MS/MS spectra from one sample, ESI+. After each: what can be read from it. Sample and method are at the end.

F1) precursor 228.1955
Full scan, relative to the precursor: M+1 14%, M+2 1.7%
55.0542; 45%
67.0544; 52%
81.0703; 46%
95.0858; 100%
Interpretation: Composition C13H26NO2+; not identified further. Eluted at 3.2 min. Collision energy 50.
Peaks: 95.0858 C7H11+; 81.0703 C6H9+; 67.0544 C5H7+; 55.0542 C4H7+

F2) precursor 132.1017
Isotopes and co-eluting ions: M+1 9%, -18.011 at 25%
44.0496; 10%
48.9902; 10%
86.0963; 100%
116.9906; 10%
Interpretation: Ion C6H14NO2+, likely [M+H]+ of C6H13NO2; structure open. Likely class: Carboxylic acids and derivatives. Eluted at 3.2 min. Collision energy 50.
Peaks: 86.0963 C5H12N+ loss of CH2O2; 44.0496 C2H6N+ loss of C4H8O2
Candidates for C6H13NO2 [M+H]+, with the chance of each: Leucine, CC(C)CC(N)C(=O)O (0.09); Norleucine, CCCCC(N)C(=O)O (0.05); other (0.86)

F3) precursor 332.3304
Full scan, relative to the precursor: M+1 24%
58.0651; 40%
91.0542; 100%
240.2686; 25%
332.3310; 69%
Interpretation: [M]+ of C23H42N: Benzyl-dimethyl-tetradecylammonium, CCCCCCCCCCCCCC[N+](C)(C)Cc1ccccc1, or an isomer much like it. Likely class: Benzene and substituted derivatives. Eluted at 3.2 min. Collision energy 50.
Peaks: 332.3310 C23H42N+ (precursor); 240.2686 C16H34N+ loss of C7H8; 91.0542 C7H7+; 58.0651 C3H8N+
Candidates for C23H42N [M]+, with the chance of each: Benzyl-dimethyl-tetradecylammonium, CCCCCCCCCCCCCC[N+](C)(C)Cc1ccccc1 (0.97); other (0.03)

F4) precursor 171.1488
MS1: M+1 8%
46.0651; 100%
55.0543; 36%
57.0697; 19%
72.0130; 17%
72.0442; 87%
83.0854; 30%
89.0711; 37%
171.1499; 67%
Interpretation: 3-Cyclohexyl-1,1-dimethylurea, CN(C)C(=O)NC1CCCCC1; C9H18N2O, [M+H]+. No standard was run. Likely class: Organic carbonic acids and derivatives. Eluted at 3.2 min. Collision energy 50.
Peaks: 171.1499 C9H19N2O+ (precursor); 89.0711 C3H9N2O+ loss of C6H10; 83.0854 C6H11+ (piece *C1CCCCC1); 72.0442 C3H6NO+ loss of C6H13N; 57.0697 C4H9+; 55.0543 C4H7+; 46.0651 C2H8N+
Candidates for C9H18N2O [M+H]+, with the chance of each: 3-Cyclohexyl-1,1-dimethylurea, CN(C)C(=O)NC1CCCCC1 (0.92); other (0.08)

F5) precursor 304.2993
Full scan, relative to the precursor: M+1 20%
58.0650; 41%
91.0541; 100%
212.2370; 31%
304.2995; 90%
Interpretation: [M]+ of C21H38N: Benzododecinium, CCCCCCCCCCCC[N+](C)(C)Cc1ccccc1, or an isomer much like it. Likely class: Benzene and substituted derivatives. Eluted at 3.2 min. Collision energy 50.
Peaks: 304.2995 C21H38N+ (precursor); 212.2370 C14H30N+ loss of C7H8; 91.0541 C7H7+; 58.0650 C3H8N+
Candidates for C21H38N [M]+, with the chance of each: Benzododecinium, CCCCCCCCCCCC[N+](C)(C)Cc1ccccc1 (0.97); other (0.03)

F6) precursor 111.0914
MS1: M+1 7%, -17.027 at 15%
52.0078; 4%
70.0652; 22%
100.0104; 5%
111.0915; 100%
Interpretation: Composition C6H11N2+; not identified further. Eluted at 3.2 min. Collision energy 50.
Peaks: 111.0915 C6H11N2+ (precursor); 70.0652 C4H8N+ loss of C2H3N

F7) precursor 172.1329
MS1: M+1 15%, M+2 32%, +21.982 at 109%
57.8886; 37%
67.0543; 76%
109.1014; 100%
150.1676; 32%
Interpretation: Composition C9H18NO2+; not identified further. Eluted at 3.3 min. Collision energy 50.
Peaks: 109.1014 C8H13+ loss of CH5NO2; 67.0543 C5H7+

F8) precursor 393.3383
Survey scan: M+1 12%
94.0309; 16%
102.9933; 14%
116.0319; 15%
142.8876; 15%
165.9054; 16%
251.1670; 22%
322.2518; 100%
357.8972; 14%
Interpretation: Not annotated. Eluted at 3.3 min. Collision energy 50.

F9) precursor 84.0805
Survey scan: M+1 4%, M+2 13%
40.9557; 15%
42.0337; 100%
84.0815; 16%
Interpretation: Composition C5H10N+; not identified further. May be an in-source fragment. Eluted at 3.3 min. Collision energy 50.
Peaks: 84.0815 C5H10N+ (precursor); 42.0337 C2H4N+ loss of C3H6

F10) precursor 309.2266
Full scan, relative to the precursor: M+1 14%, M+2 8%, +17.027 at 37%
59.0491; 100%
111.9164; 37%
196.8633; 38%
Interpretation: Composition C15H33O6+; not identified further. Eluted at 3.3 min. Collision energy 50.
Peaks: 59.0491 C3H7O+
Candidates for C15H32O6 [M+H]+, with the chance of each: PPG (5), CC(O)COC(C)COC(C)COC(C)COC(C)CO (0.28); other (0.72)

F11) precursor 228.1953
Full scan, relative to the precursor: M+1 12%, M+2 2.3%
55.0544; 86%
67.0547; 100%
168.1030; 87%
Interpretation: Composition C13H26NO2+; not identified further. Eluted at 3.3 min. Collision energy 50.
Peaks: 67.0547 C5H7+; 55.0544 C4H7+

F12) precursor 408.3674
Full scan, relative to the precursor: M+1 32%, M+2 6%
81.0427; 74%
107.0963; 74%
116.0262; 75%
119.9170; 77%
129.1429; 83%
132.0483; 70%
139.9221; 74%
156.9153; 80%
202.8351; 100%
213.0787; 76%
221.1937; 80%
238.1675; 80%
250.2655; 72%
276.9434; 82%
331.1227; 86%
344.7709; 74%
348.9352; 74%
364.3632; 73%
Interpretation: No confident match or formula. Eluted at 3.3 min. Collision energy 50.

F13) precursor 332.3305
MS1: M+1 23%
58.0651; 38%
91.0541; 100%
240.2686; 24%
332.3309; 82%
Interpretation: [M]+ of C23H42N: Benzyl-dimethyl-tetradecylammonium, CCCCCCCCCCCCCC[N+](C)(C)Cc1ccccc1, or an isomer much like it. Likely class: Benzene and substituted derivatives. Eluted at 3.3 min. Collision energy 50.
Peaks: 332.3309 C23H42N+ (precursor); 240.2686 C16H34N+ loss of C7H8; 91.0541 C7H7+; 58.0651 C3H8N+
Candidates for C23H42N [M]+, with the chance of each: Benzyl-dimethyl-tetradecylammonium, CCCCCCCCCCCCCC[N+](C)(C)Cc1ccccc1 (0.97); other (0.03)

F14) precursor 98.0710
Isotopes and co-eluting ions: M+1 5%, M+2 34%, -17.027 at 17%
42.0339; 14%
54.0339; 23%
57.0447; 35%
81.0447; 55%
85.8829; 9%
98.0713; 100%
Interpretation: Composition C4H8N3+; not identified further. Eluted at 3.3 min. Collision energy 50.
Peaks: 98.0713 C4H8N3+ (precursor); 81.0447 C4H5N2+ loss of NH3; 57.0447 C2H5N2+ loss of C2H3N; 54.0339 C3H4N+ loss of CH4N2; 42.0339 C2H4N+ loss of C2H4N2

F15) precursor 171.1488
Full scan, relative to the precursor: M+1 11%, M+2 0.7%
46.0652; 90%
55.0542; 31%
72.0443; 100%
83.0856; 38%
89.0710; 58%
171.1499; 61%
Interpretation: 3-Cyclohexyl-1,1-dimethylurea, CN(C)C(=O)NC1CCCCC1; C9H18N2O, [M+H]+. No standard was run. Likely class: Organic carbonic acids and derivatives. Eluted at 3.3 min. Collision energy 50.
Peaks: 171.1499 C9H19N2O+ (precursor); 89.0710 C3H9N2O+ loss of C6H10; 83.0856 C6H11+ (piece *C1CCCCC1); 72.0443 C3H6NO+ loss of C6H13N; 55.0542 C4H7+; 46.0652 C2H8N+
Candidates for C9H18N2O [M+H]+, with the chance of each: 3-Cyclohexyl-1,1-dimethylurea, CN(C)C(=O)NC1CCCCC1 (0.92); other (0.08)

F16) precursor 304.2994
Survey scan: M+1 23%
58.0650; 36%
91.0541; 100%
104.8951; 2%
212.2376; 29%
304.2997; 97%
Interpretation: [M]+ of C21H38N: Benzododecinium, CCCCCCCCCCCC[N+](C)(C)Cc1ccccc1, or an isomer much like it. Likely class: Benzene and substituted derivatives. Eluted at 3.3 min. Collision energy 50.
Peaks: 304.2997 C21H38N+ (precursor); 212.2376 C14H30N+ loss of C7H8; 91.0541 C7H7+; 58.0650 C3H8N+
Candidates for C21H38N [M]+, with the chance of each: Benzododecinium, CCCCCCCCCCCC[N+](C)(C)Cc1ccccc1 (0.97); other (0.03)

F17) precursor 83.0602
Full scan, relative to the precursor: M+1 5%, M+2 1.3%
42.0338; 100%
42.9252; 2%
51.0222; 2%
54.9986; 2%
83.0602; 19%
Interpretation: Composition C4H7N2+; not identified further. Eluted at 3.3 min. Collision energy 50.
Peaks: 83.0602 C4H7N2+ (precursor); 42.0338 C2H4N+ loss of C2H3N

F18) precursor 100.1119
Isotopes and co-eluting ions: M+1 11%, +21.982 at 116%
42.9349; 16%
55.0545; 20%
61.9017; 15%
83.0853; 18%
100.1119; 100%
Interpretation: Composition C6H14N+; not identified further. Likely class: Organonitrogen compounds. Eluted at 3.3 min. Collision energy 50.
Peaks: 100.1119 C6H14N+ (precursor); 83.0853 C6H11+ loss of NH3; 55.0545 C4H7+ loss of C2H7N

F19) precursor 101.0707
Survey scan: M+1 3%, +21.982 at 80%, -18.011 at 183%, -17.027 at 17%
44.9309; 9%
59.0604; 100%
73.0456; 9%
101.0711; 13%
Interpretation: Composition C4H9N2O+; not identified further. Eluted at 3.3 min. Collision energy 50.
Peaks: 101.0711 C4H9N2O+ (precursor); 59.0604 C2H7N2+ loss of C2H2O

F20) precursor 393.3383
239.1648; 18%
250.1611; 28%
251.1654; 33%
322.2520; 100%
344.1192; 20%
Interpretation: Unassigned. Eluted at 3.3 min. Collision energy 50.

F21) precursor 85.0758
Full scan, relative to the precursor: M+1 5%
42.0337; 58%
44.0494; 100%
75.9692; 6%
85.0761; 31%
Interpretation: Composition C4H9N2+; not identified further. Eluted at 3.4 min. Collision energy 50.
Peaks: 85.0761 C4H9N2+ (precursor); 44.0494 C2H6N+ loss of C2H3N; 42.0337 C2H4N+ loss of C2H5N

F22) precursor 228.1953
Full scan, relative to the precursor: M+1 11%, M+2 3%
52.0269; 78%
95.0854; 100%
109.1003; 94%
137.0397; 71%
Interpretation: Composition C13H26NO2+; not identified further. Eluted at 3.4 min. Collision energy 50.
Peaks: 109.1003 C8H13+; 95.0854 C7H11+

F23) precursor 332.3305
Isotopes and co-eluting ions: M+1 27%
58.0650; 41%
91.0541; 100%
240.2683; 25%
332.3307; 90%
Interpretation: [M]+ of C23H42N: Benzyl-dimethyl-tetradecylammonium, CCCCCCCCCCCCCC[N+](C)(C)Cc1ccccc1, or an isomer much like it. Likely class: Benzene and substituted derivatives. Eluted at 3.4 min. Collision energy 50.
Peaks: 332.3307 C23H42N+ (precursor); 240.2683 C16H34N+ loss of C7H8; 91.0541 C7H7+; 58.0650 C3H8N+
Candidates for C23H42N [M]+, with the chance of each: Benzyl-dimethyl-tetradecylammonium, CCCCCCCCCCCCCC[N+](C)(C)Cc1ccccc1 (0.96); other (0.04)

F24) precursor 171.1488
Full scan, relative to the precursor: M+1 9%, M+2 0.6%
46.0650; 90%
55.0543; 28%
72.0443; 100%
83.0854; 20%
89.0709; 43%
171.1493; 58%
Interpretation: 3-Cyclohexyl-1,1-dimethylurea, CN(C)C(=O)NC1CCCCC1; C9H18N2O, [M+H]+. No standard was run. Likely class: Organic carbonic acids and derivatives. Eluted at 3.4 min. Collision energy 50.
Peaks: 171.1493 C9H19N2O+ (precursor); 89.0709 C3H9N2O+ loss of C6H10; 83.0854 C6H11+ (piece *C1CCCCC1); 72.0443 C3H6NO+ loss of C6H13N; 55.0543 C4H7+; 46.0650 C2H8N+
Candidates for C9H18N2O [M+H]+, with the chance of each: 3-Cyclohexyl-1,1-dimethylurea, CN(C)C(=O)NC1CCCCC1 (0.92); other (0.08)

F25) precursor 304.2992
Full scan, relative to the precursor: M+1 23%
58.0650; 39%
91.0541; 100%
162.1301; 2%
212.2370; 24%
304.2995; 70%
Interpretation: [M]+ of C21H38N: Benzododecinium, CCCCCCCCCCCC[N+](C)(C)Cc1ccccc1, or an isomer much like it. Likely class: Benzene and substituted derivatives. Eluted at 3.4 min. Collision energy 50.
Peaks: 304.2995 C21H38N+ (precursor); 212.2370 C14H30N+ loss of C7H8; 91.0541 C7H7+; 58.0650 C3H8N+
Candidates for C21H38N [M]+, with the chance of each: Benzododecinium, CCCCCCCCCCCC[N+](C)(C)Cc1ccccc1 (0.97); other (0.03)

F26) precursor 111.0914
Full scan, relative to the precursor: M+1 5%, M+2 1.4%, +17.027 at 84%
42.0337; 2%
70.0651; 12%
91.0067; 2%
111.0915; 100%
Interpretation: Composition C6H11N2+; not identified further. Eluted at 3.4 min. Collision energy 50.
Peaks: 111.0915 C6H11N2+ (precursor); 70.0651 C4H8N+ loss of C2H3N; 42.0337 C2H4N+ loss of C4H7N

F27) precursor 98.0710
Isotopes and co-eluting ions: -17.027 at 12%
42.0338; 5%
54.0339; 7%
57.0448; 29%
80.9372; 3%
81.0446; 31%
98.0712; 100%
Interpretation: Composition C4H8N3+; not identified further. Eluted at 3.4 min. Collision energy 50.
Peaks: 98.0712 C4H8N3+ (precursor); 81.0446 C4H5N2+ loss of NH3; 57.0448 C2H5N2+ loss of C2H3N; 54.0339 C3H4N+ loss of CH4N2; 42.0338 C2H4N+ loss of C2H4N2

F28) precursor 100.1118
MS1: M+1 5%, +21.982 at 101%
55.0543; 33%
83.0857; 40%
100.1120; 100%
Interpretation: Composition C6H14N+; not identified further. Eluted at 3.4 min. Collision energy 50.
Peaks: 100.1120 C6H14N+ (precursor); 83.0857 C6H11+ loss of NH3; 55.0543 C4H7+ loss of C2H7N

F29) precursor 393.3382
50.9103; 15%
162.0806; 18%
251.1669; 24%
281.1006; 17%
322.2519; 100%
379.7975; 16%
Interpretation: No confident match or formula. Eluted at 3.4 min. Collision energy 50.

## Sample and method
Mass spectrometer: Thermo Orbitrap Exploris 240
Run details: run type: blank
Study: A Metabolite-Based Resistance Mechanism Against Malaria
